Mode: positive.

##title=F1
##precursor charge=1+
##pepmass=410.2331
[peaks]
[81.0701,135] "C6H9+"; [95.0855,172] "C7H11+"; [107.0855,127] "C8H11+"; [109.1012,161] "C8H13+"; [121.1011,126] "C9H13+"
[149.0961,408] "C10H13O+"; [175.1117,131] "C12H15O+"; [175.1480,99] "C13H19+"; [189.1273,354] "C13H17O+"; [229.1588,218] "C16H21O+"
[364.2271,1000] "C24H30NO2+ loss of CH2O2"; [365.2302,284]; [392.2221,516] "C25H30NO3+ loss of H2O"; [393.2252,153]
-> Composition C25H32NO4+; not identified further. tR 308 s.

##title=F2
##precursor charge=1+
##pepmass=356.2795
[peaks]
[67.0546,454] "C5H7+"; [69.0702,369] "C5H9+"; [81.0701,870] "C6H9+"; [95.0855,1000] "C7H11+"; [107.0855,397] "C8H11+"
[109.1012,605] "C8H13+"; [121.1011,571] "C9H13+"; [125.0961,581] "C8H13O+"; [133.1011,438] "C10H13+"; [135.1165,379] "C10H15+"
[179.0335,538]; [197.0440,373]; [301.1060,506]; [315.1933,573]
-> Composition C20H38NO4+; not identified further. Class: Prenol lipids. tR 309 s.

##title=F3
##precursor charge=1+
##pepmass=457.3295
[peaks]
[95.0855,540] "C7H11+"; [107.0855,303] "C8H11+"; [109.1012,404] "C8H13+"; [119.0855,291] "C9H11+"; [121.1011,298] "C9H13+"
[133.1011,239] "C10H13+"; [135.1167,286] "C10H15+"; [149.0961,1000] "C10H13O+"; [161.1325,267] "C12H17+"; [175.1480,326] "C13H19+"
[177.1637,271] "C13H21+"; [187.1480,278] "C14H19+"; [189.1636,296] "C14H21+"; [411.3249,276] "C28H43O2+ loss of CH2O2"
-> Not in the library, but it fragments like Betulonic acid (C=C(C)C1CCC2(C(=O)O)CCC3(C)C(CCC4C5(C)CCC(=O)C(C)(C)C5CCC43C)C12) offset by +1.9793 = +O -CH2. (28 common, 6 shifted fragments) That gives C29H44O4 ([M+H]+). The formula is firmer than the structure. tR 306 s.

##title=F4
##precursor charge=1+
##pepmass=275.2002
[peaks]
[67.0544,205] "C5H7+"; [79.0544,171] "C6H7+"; [91.0544,197] "C7H7+"; [93.0700,238] "C7H9+"; [95.0856,208] "C7H11+"
[105.0699,249] "C8H9+"; [107.0856,263] "C8H11+"; [109.1013,169] "C8H13+"; [119.0855,286] "C9H11+"; [133.1012,311] "C10H13+"
[147.1168,219] "C11H15+"; [149.0961,547] "C10H13O+"; [257.1894,158] "C18H25O+ loss of H2O"; [275.2001,1000] "C18H27O2+ precursor"
-> Composition C18H27O2+; not identified further. Class: Fatty Acyls. tR 310 s.

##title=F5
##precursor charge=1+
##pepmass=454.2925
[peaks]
[57.0704,117] "C4H9+"; [62.0605,281] "C2H8NO+"; [71.0858,92] "C5H11+"; [81.0700,55] "C6H9+"; [83.0857,44] "C6H11+"
[85.1013,62] "C6H13+"; [95.0855,111] "C7H11+"; [109.1010,64] "C8H13+"; [155.0103,99] "C3H8O5P+"; [282.2786,820] "C18H36NO+"
[283.2820,179]; [313.2729,1000] "C19H37O3+"; [314.2763,211]; [393.2399,43] "C19H38O6P+ loss of C2H7NO"
-> Level 3: LPE 16:0 | C21H44NO7P | [M+H]+. The spectrum gives chain length, not branching or attachment site. tR 308 s.

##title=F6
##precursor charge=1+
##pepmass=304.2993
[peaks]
[58.0656,192] "C3H8N+"; [81.0700,19]; [91.0542,558] "C7H7+"; [92.0576,37]; [93.0698,17]
[95.0856,20]; [109.1011,19]; [135.1167,19]; [180.1014,24]; [212.2372,283] "C14H30N+ loss of C7H8"
[213.2407,39]; [275.1276,23]; [304.2991,1000] "C21H38N+ precursor"
-> Benzododecinium, CCCCCCCCCCCC[N+](C)(C)Cc1ccccc1 or a close isomer (C21H38N, [M]+). Class: Benzene and substituted derivatives. tR 309 s.
Possible structures for C21H38N [M]+ (probability): Benzododecinium, CCCCCCCCCCCC[N+](C)(C)Cc1ccccc1 (0.93) | other (0.07)

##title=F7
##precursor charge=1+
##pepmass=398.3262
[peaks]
[60.0812,123] "C3H10N+"; [81.0701,47] "C6H9+"; [85.0285,1000] "C4H5O2+"; [86.0319,41]; [95.0855,44] "C7H11+"
[121.1011,30]; [135.1169,39]; [149.1325,32]; [163.1480,31]; [296.2941,40] "C19H38NO+"
[379.3142,38]; [398.3265,382] "C23H44NO4+ precursor"
-> Lipid: CAR 16:1 (C23H43NO4, [M+H]+). tR 309 s.

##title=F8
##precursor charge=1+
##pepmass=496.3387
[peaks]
[60.0812,56] "C3H10N+"; [86.0965,185] "C5H12N+"; [104.1070,895] "C5H14NO+"; [105.1102,47]; [124.9998,65] "C2H6O4P+"
[184.0733,1000] "C5H15NO4P+"; [185.0769,52]; [478.3291,55] "C24H49NO6P+ loss of H2O"; [496.3409,126] "C24H51NO7P+ precursor"
-> LPC 16:0, C24H50NO7P, [M+H]+; lysophosphatidylcholine by its class-specific fragments. Branching and the place of the chain on the backbone are not determined. tR 309 s.

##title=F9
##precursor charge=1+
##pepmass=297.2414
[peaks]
[67.0545,511] "C5H7+"; [69.0702,339] "C5H9+"; [81.0700,890] "C6H9+"; [83.0857,257] "C6H11+"; [93.0698,269] "C7H9+"
[95.0855,1000] "C7H11+"; [107.0855,284] "C8H11+"; [109.1012,782] "C8H13+"; [121.1012,409] "C9H13+"; [123.1167,336] "C9H15+"
[135.1168,363] "C10H15+"; [261.2209,406] "C18H29O+ loss of 2 H2O"; [279.2314,990] "C18H31O2+ loss of H2O"; [297.2419,389] "C18H33O3+ precursor"
-> Composition C18H33O3+; not identified further. tR 310 s.

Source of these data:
Organism or sample type: Mus musculus
MS platform: Q Exactive
Study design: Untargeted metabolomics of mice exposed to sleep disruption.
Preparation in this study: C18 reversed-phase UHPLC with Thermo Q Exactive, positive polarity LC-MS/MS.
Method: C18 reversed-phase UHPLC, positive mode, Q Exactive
Treatment: sleep disruption (group not specified)
Strain: C57BL/6N
Data set: ONR MouseStudy
Keywords: Sleep disruption
